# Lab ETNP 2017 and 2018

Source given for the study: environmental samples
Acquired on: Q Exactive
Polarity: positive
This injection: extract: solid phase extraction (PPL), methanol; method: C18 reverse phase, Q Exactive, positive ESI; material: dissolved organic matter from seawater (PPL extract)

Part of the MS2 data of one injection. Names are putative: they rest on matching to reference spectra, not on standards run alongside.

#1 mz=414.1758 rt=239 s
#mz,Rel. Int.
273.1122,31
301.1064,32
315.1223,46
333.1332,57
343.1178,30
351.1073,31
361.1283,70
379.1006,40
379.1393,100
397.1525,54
Peaks explained: 379.1393 C19H23O8+, 361.1283 C19H21O7+, 333.1332 C18H21O6+, 315.1223 C18H19O5+. C19H28NO9+; most likely C19H24O9 as [M+NH4]+. No structure assigned. Estimated probability 0.97.

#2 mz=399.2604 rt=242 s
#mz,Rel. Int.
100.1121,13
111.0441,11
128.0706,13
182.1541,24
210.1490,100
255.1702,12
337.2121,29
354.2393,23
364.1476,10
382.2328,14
C19H35N4O5+; most likely C19H34N4O5 as [M+H]+. No structure assigned. Estimated probability 0.75.

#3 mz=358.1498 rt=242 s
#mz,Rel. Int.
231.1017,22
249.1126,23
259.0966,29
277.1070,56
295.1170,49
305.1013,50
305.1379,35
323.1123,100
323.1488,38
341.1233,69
Composition C16H24NO8+; not identified further. Estimated probability 1.00.

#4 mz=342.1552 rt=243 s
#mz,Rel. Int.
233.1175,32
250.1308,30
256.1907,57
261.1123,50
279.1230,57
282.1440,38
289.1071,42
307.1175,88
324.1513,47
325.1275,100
Fragments: 325.1275 C16H21O7+, 307.1175 C16H19O6+, 279.1230 C15H19O5+. C16H24NO7+; most likely C16H20O7 as [M+NH4]+. No structure assigned. Estimated probability 0.97.

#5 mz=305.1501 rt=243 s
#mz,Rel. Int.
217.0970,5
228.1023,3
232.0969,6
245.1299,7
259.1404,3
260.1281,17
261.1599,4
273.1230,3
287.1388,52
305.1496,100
C16H21N2O4+; most likely C16H20N2O4 as [M+H]+. No structure assigned. Estimated probability 0.79.

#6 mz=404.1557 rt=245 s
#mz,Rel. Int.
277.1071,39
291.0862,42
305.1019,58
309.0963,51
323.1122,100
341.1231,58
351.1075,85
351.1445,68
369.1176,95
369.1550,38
C17H26NO10+; most likely C17H22O10 as [M+NH4]+. No structure assigned. Estimated probability 0.93.

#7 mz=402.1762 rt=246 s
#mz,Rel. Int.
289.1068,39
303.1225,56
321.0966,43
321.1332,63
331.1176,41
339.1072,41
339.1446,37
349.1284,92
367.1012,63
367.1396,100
Main product ions: 367.1396 C18H23O8+, 349.1284 C18H21O7+, 331.1176 C18H19O6+, 321.1332 C17H21O6+, 321.0966 C16H17O7+, 303.1225 C17H19O5+. C18H28NO9+; most likely C18H24O9 as [M+NH4]+. No structure assigned. Estimated probability 0.98.

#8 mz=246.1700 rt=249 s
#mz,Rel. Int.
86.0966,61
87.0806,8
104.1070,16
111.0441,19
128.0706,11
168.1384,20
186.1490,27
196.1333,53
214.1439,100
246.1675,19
Composition C12H24NO4+; not identified further. Estimated probability 1.00.

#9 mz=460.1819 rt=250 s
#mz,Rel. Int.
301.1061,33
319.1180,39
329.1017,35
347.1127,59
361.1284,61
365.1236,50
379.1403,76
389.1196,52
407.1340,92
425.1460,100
Composition C20H30NO11+; not identified further. Estimated probability 0.99.

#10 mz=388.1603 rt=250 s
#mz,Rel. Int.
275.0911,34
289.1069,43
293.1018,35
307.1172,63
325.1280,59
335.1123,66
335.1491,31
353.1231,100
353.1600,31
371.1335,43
C17H26NO9+; most likely C17H22O9 as [M+NH4]+. No structure assigned. Estimated probability 0.98.

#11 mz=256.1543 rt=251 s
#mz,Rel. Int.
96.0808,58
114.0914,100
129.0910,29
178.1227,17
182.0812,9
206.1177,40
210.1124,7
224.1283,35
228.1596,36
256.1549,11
Composition C13H22NO4+; not identified further. Estimated probability 0.99.

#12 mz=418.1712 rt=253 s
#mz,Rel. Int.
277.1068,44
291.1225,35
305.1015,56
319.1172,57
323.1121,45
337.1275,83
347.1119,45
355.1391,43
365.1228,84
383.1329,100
C18H28NO10+; most likely C18H24O10 as [M+NH4]+. No structure assigned. Estimated probability 0.94.

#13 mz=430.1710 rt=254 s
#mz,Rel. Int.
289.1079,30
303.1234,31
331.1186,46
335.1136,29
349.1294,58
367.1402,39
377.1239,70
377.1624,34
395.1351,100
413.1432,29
C19H28NO10+; most likely C19H24O10 as [M+NH4]+. No structure assigned. Estimated probability 0.96.

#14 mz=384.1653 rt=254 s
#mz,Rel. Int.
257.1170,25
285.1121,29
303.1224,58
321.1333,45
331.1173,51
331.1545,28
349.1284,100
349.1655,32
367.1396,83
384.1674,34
Composition C18H26NO8+; not identified further. Estimated probability 1.00.

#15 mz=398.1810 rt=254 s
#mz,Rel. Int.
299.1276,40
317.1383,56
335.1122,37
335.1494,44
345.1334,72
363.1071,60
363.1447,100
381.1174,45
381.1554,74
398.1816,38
C19H28NO8+; most likely C19H24O8 as [M+NH4]+. No structure assigned. Estimated probability 0.98.

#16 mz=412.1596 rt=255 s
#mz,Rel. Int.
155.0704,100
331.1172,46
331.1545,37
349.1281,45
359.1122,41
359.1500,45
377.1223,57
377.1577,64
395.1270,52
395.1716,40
Composition C19H26NO9+; not identified further. Estimated probability 0.95.

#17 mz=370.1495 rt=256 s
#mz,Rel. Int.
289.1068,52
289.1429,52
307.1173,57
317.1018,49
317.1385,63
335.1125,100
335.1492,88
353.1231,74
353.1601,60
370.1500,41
Assigned ions: 353.1231 C17H21O8+, 335.1125 C17H19O7+, 317.1018 C17H17O6+, 307.1173 C16H19O6+, 289.1068 C16H17O5+. Composition C17H24NO8+; not identified further. Estimated probability 0.99.

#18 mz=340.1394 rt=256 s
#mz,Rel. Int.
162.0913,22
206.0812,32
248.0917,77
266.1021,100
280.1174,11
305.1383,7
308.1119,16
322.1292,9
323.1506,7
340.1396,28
Assigned ions: 266.1021 C13H16NO5+, 248.0917 C13H14NO4+, 206.0812 C11H12NO3+. Composition C16H22NO7+; not identified further. Estimated probability 1.00.

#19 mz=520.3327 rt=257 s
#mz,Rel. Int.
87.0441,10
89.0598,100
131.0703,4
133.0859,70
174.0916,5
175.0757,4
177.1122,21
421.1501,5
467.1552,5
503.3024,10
Fragments: 177.1122 C8H17O4+, 133.0859 C6H13O3+, 89.0598 C4H9O2+, 87.0441 C4H7O2+. [M+NH4]+ of C22H46O12. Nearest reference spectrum undecaethylene glycol, OCCOCCOCCOCCOCCOCCOCCOCCOCCOCCOCCO; the fit is partial, so an isomer is as likely.

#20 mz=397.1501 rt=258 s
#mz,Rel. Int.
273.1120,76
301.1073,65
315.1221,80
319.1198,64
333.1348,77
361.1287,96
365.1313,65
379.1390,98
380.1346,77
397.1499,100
Fragments: 379.1390 C19H23O8+, 361.1287 C19H21O7+. C19H25O9+; most likely C19H24O9 as [M+H]+. No structure assigned. Estimated probability 0.94.

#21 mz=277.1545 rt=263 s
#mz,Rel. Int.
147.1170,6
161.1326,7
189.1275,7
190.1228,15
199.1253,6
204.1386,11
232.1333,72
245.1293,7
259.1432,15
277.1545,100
Assigned ions: 232.1333 C14H18NO2+, 190.1228 C12H16NO+. Composition C15H21N2O3+; not identified further. Estimated probability 0.98.

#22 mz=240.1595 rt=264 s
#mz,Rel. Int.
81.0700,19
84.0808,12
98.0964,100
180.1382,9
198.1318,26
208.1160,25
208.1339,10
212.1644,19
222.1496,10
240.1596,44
Composition C13H22NO3+; not identified further. Estimated probability 1.00.

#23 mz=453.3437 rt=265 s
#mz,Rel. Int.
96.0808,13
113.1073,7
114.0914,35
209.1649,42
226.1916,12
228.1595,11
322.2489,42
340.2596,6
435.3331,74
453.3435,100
Composition C24H45N4O4+; not identified further. Estimated probability 0.99.

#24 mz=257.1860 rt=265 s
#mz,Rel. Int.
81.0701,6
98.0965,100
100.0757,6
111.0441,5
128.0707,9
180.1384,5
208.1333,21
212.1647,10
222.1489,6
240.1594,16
Fragment formulas: 240.1594 C13H22NO3+, 212.1647 C12H22NO2+, 208.1333 C12H18NO2+, 98.0965 C6H12N+. C13H25N2O3+; most likely C13H24N2O3 as [M+H]+. No structure assigned. Estimated probability 0.88.

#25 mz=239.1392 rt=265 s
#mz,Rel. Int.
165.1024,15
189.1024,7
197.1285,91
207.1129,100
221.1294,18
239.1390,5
Fragment formulas: 207.1129 C11H15N2O2+, 197.1285 C10H17N2O2+. C12H19N2O3+; most likely C12H18N2O3 as [M+H]+. No structure assigned. Estimated probability 0.92.

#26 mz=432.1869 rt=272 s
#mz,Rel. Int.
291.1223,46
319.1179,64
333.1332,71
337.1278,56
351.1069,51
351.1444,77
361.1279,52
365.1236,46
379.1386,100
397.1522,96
Peaks explained: 379.1386 C19H23O8+, 351.1444 C18H23O7+. C19H30NO10+; most likely C19H26O10 as [M+NH4]+. No structure assigned. Estimated probability 0.92.

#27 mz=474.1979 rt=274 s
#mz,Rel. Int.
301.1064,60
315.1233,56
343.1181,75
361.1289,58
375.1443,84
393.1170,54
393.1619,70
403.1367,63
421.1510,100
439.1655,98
Fragment formulas: 421.1510 C21H25O9+, 375.1443 C20H23O7+, 343.1181 C19H19O6+. Composition C21H32NO11+; not identified further. Estimated probability 0.91.

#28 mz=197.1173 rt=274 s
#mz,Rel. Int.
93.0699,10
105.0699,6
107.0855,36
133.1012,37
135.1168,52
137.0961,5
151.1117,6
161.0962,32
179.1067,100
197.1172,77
Putatively Loliolide (C11H16O3, [M+H]+): CC1(C)CC(O)CC2(C)OC(=O)C=C12 Regioisomers cannot be ruled out by MS2.

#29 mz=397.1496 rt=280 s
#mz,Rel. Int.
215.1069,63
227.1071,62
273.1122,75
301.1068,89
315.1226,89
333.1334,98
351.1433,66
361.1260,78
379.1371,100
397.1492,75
Composition C19H25O9+; not identified further. Estimated probability 0.99.

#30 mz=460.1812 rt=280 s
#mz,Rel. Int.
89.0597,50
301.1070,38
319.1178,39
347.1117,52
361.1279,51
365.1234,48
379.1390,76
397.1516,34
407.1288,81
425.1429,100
Assigned ions: 425.1429 C20H25O10+, 379.1390 C19H23O8+, 361.1279 C19H21O7+, 347.1117 C18H19O7+. C20H30NO11+; most likely C20H26O11 as [M+NH4]+. No structure assigned. Estimated probability 0.95.

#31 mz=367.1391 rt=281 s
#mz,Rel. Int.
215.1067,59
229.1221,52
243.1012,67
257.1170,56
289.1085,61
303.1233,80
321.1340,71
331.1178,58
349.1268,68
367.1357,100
No annotation.

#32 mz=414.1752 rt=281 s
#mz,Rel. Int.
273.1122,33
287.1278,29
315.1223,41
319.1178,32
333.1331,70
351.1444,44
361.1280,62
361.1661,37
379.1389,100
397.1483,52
C19H28NO9+; most likely C19H24O9 as [M+NH4]+. No structure assigned. Estimated probability 0.99.

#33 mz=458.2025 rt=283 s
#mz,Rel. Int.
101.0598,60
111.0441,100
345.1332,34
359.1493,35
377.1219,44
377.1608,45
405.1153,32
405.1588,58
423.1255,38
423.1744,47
Composition C21H32NO10+; not identified further. Another ion of the same compound would help confirm this. Estimated probability 0.97.

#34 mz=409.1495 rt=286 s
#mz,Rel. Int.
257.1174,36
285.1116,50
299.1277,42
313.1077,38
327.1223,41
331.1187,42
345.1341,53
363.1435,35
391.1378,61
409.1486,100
Composition C20H25O9+; not identified further. Estimated probability 1.00.

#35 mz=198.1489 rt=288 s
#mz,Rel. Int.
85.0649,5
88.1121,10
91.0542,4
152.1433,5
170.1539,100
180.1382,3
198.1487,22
Composition C11H20NO2+; not identified further. Estimated probability 1.00.

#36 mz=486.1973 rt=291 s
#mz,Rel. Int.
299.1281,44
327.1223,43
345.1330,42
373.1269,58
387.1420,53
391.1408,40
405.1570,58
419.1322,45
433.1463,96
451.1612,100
C22H32NO11+; most likely C22H28O11 as [M+NH4]+. No structure assigned. Estimated probability 0.95.

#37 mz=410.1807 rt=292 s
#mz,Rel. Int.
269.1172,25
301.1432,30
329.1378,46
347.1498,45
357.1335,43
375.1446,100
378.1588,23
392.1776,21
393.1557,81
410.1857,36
C20H28NO8+; most likely C20H24O8 as [M+NH4]+. No structure assigned. Estimated probability 0.95.

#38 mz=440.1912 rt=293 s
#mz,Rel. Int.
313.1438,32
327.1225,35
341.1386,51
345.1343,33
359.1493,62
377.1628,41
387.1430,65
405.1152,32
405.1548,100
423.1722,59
C21H30NO9+; most likely C21H26O9 as [M+NH4]+. No structure assigned. Estimated probability 0.95.
